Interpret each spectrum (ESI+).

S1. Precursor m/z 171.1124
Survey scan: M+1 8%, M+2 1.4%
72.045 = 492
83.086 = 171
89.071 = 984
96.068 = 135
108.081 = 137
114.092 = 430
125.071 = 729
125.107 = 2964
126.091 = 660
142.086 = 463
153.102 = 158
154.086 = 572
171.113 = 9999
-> Composition C8H15N2O2+; not identified further. Observed at 3.6 min. Energy setting: 35.
Peak assignments: 72.045 = C3H6NO+ | 83.086 = C6H11+ | 89.071 = C3H9N2O+ | 108.081 = C7H10N+ | 114.092 = C6H12NO+ | 125.071 = C6H9N2O+ | 125.107 = C7H13N2+ | 126.091 = C7H12NO+ | 142.086 = C7H12NO2+ | 153.102 = C8H13N2O+ | 154.086 = C8H12NO2+ | 171.113 = C8H15N2O2+ (precursor)
Chance of each structure for C8H14N2O2 [M+H]+: 1,5-diazecane-2,6-dione, O=C1CCCCNC(=O)CCN1, p=0.10 | none of these, p=0.90

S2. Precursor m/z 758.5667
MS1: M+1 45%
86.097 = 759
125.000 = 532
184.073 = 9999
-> Lipid: PC 34:2 (C42H80NO8P, [M+H]+). Observed at 3.7 min. Energy setting: 35.
Peak assignments: 86.097 = C5H12N+ | 125.000 = C2H6O4P+ | 184.073 = C5H15NO4P+

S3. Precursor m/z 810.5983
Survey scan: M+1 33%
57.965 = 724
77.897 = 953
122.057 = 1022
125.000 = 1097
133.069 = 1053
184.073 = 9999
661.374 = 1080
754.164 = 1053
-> phosphatidylcholine; PC 38:4; C46H84NO8P; [M+H]+. Only the total of carbons and double bonds is known. Observed at 3.7 min. Energy setting: 35.
Peak assignments: 125.000 = C2H6O4P+ | 184.073 = C5H15NO4P+

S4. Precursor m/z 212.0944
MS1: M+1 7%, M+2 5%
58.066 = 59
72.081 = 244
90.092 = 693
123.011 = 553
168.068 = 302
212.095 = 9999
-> Composition C7H18NO4S+; not identified further. Likely class: Organic sulfonic acids and derivatives. Observed at 3.9 min. Energy setting: 35.
Peak assignments: 58.066 = C3H8N+ | 72.081 = C4H10N+ | 90.092 = C4H12NO+ | 123.011 = C3H7O3S+ | 168.068 = C5H14NO3S+ | 212.095 = C7H18NO4S+ (precursor)

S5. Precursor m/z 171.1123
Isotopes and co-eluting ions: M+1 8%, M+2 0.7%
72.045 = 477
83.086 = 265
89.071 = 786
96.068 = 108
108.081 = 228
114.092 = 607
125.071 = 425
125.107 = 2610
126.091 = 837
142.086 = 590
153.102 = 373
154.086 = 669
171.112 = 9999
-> Composition C8H15N2O2+; not identified further. Observed at 4.0 min. Energy setting: 35.
Peak assignments: 72.045 = C3H6NO+ | 83.086 = C6H11+ | 89.071 = C3H9N2O+ | 108.081 = C7H10N+ | 114.092 = C6H12NO+ | 125.071 = C6H9N2O+ | 125.107 = C7H13N2+ | 126.091 = C7H12NO+ | 142.086 = C7H12NO2+ | 153.102 = C8H13N2O+ | 154.086 = C8H12NO2+ | 171.112 = C8H15N2O2+ (precursor)
Chance of each structure for C8H14N2O2 [M+H]+: 1,5-diazecane-2,6-dione, O=C1CCCCNC(=O)CCN1, p=0.10 | none of these, p=0.90

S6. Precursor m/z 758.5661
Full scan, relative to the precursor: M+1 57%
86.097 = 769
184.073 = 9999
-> phosphatidylcholine; PC 34:2; C42H80NO8P; [M+H]+. Only the total of carbons and double bonds is known. Observed at 4.1 min. Energy setting: 35.
Peak assignments: 86.097 = C5H12N+ | 184.073 = C5H15NO4P+

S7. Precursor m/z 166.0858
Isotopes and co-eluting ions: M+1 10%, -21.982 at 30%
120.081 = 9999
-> [M+H]+ of Phenylalanine (C9H11NO2); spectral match. NC(Cc1ccccc1)C(=O)O Regioisomers cannot be ruled out by MS2. Belongs to Carboxylic acids and derivatives. Observed at 4.2 min. Energy setting: 35.
Peak assignments: 120.081 = C8H10N+

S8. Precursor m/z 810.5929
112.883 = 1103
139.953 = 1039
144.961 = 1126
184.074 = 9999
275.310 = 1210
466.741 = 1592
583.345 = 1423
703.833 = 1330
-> Level 3: PC 38:4 | C46H84NO8P | [M+H]+. Observed at 4.3 min. Energy setting: 35.
Peak assignments: 184.074 = C5H15NO4P+

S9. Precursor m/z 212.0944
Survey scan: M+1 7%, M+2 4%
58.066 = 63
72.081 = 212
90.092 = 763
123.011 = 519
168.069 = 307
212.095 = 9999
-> Composition C7H18NO4S+; not identified further. Likely class: Organic sulfonic acids and derivatives. Observed at 4.3 min. Energy setting: 35.
Peak assignments: 58.066 = C3H8N+ | 72.081 = C4H10N+ | 90.092 = C4H12NO+ | 123.011 = C3H7O3S+ | 168.069 = C5H14NO3S+ | 212.095 = C7H18NO4S+ (precursor)
Chance of each structure for C7H17NO4S [M+H]+: C[N+](C)(CCO)CCCS(=O)(=O)[O-], p=0.30 | none of these, p=0.70

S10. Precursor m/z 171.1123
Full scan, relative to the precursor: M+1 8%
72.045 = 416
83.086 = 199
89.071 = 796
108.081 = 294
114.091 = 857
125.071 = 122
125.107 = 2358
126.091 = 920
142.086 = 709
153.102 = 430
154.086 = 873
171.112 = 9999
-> Composition C8H15N2O2+; not identified further. Observed at 4.4 min. Energy setting: 35.
Peak assignments: 72.045 = C3H6NO+ | 83.086 = C6H11+ | 89.071 = C3H9N2O+ | 108.081 = C7H10N+ | 114.091 = C6H12NO+ | 125.071 = C6H9N2O+ | 125.107 = C7H13N2+ | 126.091 = C7H12NO+ | 142.086 = C7H12NO2+ | 153.102 = C8H13N2O+ | 154.086 = C8H12NO2+ | 171.112 = C8H15N2O2+ (precursor)
Chance of each structure for C8H14N2O2 [M+H]+: 1,5-diazecane-2,6-dione, O=C1CCCCNC(=O)CCN1, p=0.10 | none of these, p=0.90

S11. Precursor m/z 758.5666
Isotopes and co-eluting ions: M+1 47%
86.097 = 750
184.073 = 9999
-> phosphatidylcholine; PC 34:2; C42H80NO8P; [M+H]+. Sum composition; the individual chains are not resolved. Observed at 4.4 min. Energy setting: 35.
Peak assignments: 86.097 = C5H12N+ | 184.073 = C5H15NO4P+

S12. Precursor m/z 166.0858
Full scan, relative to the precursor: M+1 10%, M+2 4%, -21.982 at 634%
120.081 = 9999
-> Phenylalanine, NC(Cc1ccccc1)C(=O)O; C9H11NO2, [M+H]+. No standard was run. Likely class: Carboxylic acids and derivatives. Observed at 4.6 min. Energy setting: 35.
Peak assignments: 120.081 = C8H10N+ phenylalanine immonium
Chance of each structure for C9H11NO2 [M+H]+: Phenylalanine, NC(Cc1ccccc1)C(=O)O, p=0.93 | none of these, p=0.07

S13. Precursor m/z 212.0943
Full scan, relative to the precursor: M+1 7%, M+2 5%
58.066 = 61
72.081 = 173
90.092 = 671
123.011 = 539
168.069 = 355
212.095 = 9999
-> Composition C7H18NO4S+; not identified further. Likely class: Organic sulfonic acids and derivatives. Observed at 4.7 min. Energy setting: 35.
Peak assignments: 58.066 = C3H8N+ | 72.081 = C4H10N+ | 90.092 = C4H12NO+ | 123.011 = C3H7O3S+ | 168.069 = C5H14NO3S+ | 212.095 = C7H18NO4S+ (precursor)

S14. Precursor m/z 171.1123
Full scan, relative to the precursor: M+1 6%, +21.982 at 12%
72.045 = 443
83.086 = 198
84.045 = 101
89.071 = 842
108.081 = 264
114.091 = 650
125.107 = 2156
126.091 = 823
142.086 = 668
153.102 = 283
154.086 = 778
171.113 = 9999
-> Composition C8H15N2O2+; not identified further. Observed at 4.7 min. Energy setting: 35.
Peak assignments: 72.045 = C3H6NO+ | 83.086 = C6H11+ | 84.045 = C4H6NO+ | 89.071 = C3H9N2O+ | 108.081 = C7H10N+ | 114.091 = C6H12NO+ | 125.107 = C7H13N2+ | 126.091 = C7H12NO+ | 142.086 = C7H12NO2+ | 153.102 = C8H13N2O+ | 154.086 = C8H12NO2+ | 171.113 = C8H15N2O2+ (precursor)
Chance of each structure for C8H14N2O2 [M+H]+: 1,5-diazecane-2,6-dione, O=C1CCCCNC(=O)CCN1, p=0.10 | none of these, p=0.90

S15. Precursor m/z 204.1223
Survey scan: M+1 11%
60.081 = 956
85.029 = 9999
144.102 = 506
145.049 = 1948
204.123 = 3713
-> Composition C9H18NO4+; not identified further. Likely class: Carboxylic acids and derivatives. Observed at 4.9 min. Energy setting: 35.
Peak assignments: 60.081 = C3H10N+ | 85.029 = C4H5O2+ | 144.102 = C7H14NO2+ | 145.049 = C6H9O4+ | 204.123 = C9H18NO4+ (precursor)

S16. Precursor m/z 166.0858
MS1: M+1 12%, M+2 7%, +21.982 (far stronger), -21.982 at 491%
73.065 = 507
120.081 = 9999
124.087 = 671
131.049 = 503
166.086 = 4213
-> Phenylalanine, NC(Cc1ccccc1)C(=O)O; C9H11NO2, [M+H]+. No standard was run. Likely class: Carboxylic acids and derivatives. Observed at 5.1 min. Energy setting: 35.
Peak assignments: 73.065 = C4H9O+ | 120.081 = C8H10N+ phenylalanine immonium | 131.049 = C9H7O+ | 166.086 = C9H12NO2+ (precursor)
Chance of each structure for C9H11NO2 [M+H]+: Phenylalanine, NC(Cc1ccccc1)C(=O)O, p=0.92 | none of these, p=0.08

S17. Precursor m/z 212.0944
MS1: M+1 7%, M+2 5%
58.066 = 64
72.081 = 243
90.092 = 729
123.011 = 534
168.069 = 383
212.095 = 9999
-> Composition C7H18NO4S+; not identified further. Likely class: Organic sulfonic acids and derivatives. Observed at 5.1 min. Energy setting: 35.
Peak assignments: 58.066 = C3H8N+ | 72.081 = C4H10N+ | 90.092 = C4H12NO+ | 123.011 = C3H7O3S+ | 168.069 = C5H14NO3S+ | 212.095 = C7H18NO4S+ (precursor)

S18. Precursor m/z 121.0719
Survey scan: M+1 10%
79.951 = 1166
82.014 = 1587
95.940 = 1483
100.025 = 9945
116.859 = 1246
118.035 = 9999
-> No annotation. Observed at 5.2 min. Energy setting: 35.

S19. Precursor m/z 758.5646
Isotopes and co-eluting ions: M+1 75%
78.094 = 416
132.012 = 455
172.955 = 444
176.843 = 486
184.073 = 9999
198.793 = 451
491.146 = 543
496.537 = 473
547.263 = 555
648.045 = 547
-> PC 34:2, C42H80NO8P, [M+H]+; phosphatidylcholine by its class-specific fragments. Observed at 5.3 min. Energy setting: 35.
Peak assignments: 184.073 = C5H15NO4P+

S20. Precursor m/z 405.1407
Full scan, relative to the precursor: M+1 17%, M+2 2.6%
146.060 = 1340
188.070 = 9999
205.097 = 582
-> Unknown. Observed at 5.3 min. Energy setting: 35.

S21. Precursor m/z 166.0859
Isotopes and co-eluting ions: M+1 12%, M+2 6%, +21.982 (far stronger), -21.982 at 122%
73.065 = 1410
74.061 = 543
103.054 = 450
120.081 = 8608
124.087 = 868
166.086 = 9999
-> Phenylalanine, NC(Cc1ccccc1)C(=O)O; C9H11NO2, [M+H]+. No standard was run. Likely class: Carboxylic acids and derivatives. Observed at 5.4 min. Energy setting: 35.
Peak assignments: 73.065 = C4H9O+ | 74.061 = C3H8NO+ | 103.054 = C8H7+ | 120.081 = C8H10N+ phenylalanine immonium | 166.086 = C9H12NO2+ (precursor)
Chance of each structure for C9H11NO2 [M+H]+: Phenylalanine, NC(Cc1ccccc1)C(=O)O, p=0.91 | none of these, p=0.09

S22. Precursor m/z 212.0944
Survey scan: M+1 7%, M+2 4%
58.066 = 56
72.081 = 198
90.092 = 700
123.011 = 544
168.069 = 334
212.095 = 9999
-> Composition C7H18NO4S+; not identified further. Likely class: Organic sulfonic acids and derivatives. Observed at 5.5 min. Energy setting: 35.
Peak assignments: 58.066 = C3H8N+ | 72.081 = C4H10N+ | 90.092 = C4H12NO+ | 123.011 = C3H7O3S+ | 168.069 = C5H14NO3S+ | 212.095 = C7H18NO4S+ (precursor)

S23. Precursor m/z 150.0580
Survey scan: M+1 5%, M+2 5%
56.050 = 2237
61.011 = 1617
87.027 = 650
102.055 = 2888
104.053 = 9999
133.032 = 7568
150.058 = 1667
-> Methionine, C5H11NO2S, [M+H]+, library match (level 2). SMILES CSCCC(N)C(=O)O. Compound class: Organic acids and derivatives > Carboxylic acids and derivatives. Observed at 5.5 min. Energy setting: 35.
Peak assignments: 56.050 = C3H6N+ | 61.011 = C2H5S+ | 87.027 = C4H7S+ | 102.055 = C4H8NO2+ | 104.053 = C4H10NS+ | 133.032 = C5H9O2S+ | 150.058 = C5H12NO2S+ (precursor)

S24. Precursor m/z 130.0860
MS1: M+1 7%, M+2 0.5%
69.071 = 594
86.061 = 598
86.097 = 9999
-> Composition C6H12NO2+; not identified further. Observed at 5.6 min. Energy setting: 35.
Peak assignments: 69.071 = C5H9+ | 86.061 = C4H8NO+ | 86.097 = C5H12N+

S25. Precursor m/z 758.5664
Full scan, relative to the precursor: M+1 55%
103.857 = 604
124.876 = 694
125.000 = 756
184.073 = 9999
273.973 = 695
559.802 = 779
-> Lipid: PC 34:2 (C42H80NO8P, [M+H]+). Sum composition; the individual chains are not resolved. Observed at 5.7 min. Energy setting: 35.
Peak assignments: 125.000 = C2H6O4P+ | 184.073 = C5H15NO4P+

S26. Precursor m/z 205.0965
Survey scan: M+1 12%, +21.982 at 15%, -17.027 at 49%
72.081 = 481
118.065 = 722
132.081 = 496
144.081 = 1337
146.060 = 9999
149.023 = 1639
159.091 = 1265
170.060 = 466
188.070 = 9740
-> [M+H]+, C11H12N2O2, NC(Cc1c[nH]c2ccccc12)C(=O)O, Tryptophan [level 2] The isomer O=C(O)CNCc1c[nH]c2ccccc12 fits about as well. Belongs to Organoheterocyclic compounds / Indoles and derivatives. Observed at 5.9 min. Energy setting: 35.
Peak assignments: 118.065 = C8H8N+ | 132.081 = C9H10N+ | 144.081 = C10H10N+ | 146.060 = C9H8NO+ | 159.091 = C10H11N2+ | 170.060 = C11H8NO+ | 188.070 = C11H10NO2+

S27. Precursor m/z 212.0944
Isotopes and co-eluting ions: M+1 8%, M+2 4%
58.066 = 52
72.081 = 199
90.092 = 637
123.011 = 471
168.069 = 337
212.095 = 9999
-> Composition C7H18NO4S+; not identified further. Likely class: Organic sulfonic acids and derivatives. Observed at 5.9 min. Energy setting: 35.
Peak assignments: 58.066 = C3H8N+ | 72.081 = C4H10N+ | 90.092 = C4H12NO+ | 123.011 = C3H7O3S+ | 168.069 = C5H14NO3S+ | 212.095 = C7H18NO4S+ (precursor)

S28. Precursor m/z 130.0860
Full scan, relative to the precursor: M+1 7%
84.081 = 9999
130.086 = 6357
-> Likely formula C6H11NO2 ([M+H]+, ion C6H12NO2+). Likely class: Carboxylic acids and derivatives. Observed at 5.9 min. Energy setting: 35.
Peak assignments: 84.081 = C5H10N+ | 130.086 = C6H12NO2+ (precursor)
Chance of each structure for C6H11NO2 [M+H]+: Pipecolic acid, O=C(O)C1CCCCN1, p=0.31 | none of these, p=0.69

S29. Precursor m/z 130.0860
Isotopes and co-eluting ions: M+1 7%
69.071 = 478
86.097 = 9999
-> Composition C6H12NO2+; not identified further. Observed at 5.9 min. Energy setting: 35.
Peak assignments: 69.071 = C5H9+ | 86.097 = C5H12N+

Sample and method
Species: Mus musculus
Mass spectrometer: Thermo Q Exactive Orbitrap
Study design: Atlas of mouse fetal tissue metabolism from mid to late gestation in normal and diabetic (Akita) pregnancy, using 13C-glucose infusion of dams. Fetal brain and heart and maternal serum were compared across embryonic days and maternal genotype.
Sample: treatment: 13C-glucose infusion of dam for 3 hours; health: normal pregnancy (euglycemic); genotype: wild type dam; material: maternal serum; time: embryonic day 18
Study: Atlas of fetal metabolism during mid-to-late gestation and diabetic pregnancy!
